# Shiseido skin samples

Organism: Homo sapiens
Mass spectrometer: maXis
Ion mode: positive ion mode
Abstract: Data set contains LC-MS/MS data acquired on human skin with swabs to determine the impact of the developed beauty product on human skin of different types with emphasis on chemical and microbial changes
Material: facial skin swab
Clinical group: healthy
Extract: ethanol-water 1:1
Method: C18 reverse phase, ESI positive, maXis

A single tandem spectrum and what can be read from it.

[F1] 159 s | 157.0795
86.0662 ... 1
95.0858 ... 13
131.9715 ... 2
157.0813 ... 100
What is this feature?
Composition C7H13N2S+; not identified further. (p = 0.96).
Assigned peaks: m/z 157.0813 C7H13N2S+ (precursor); m/z 95.0858 C7H11+ (loss of H2N2S)
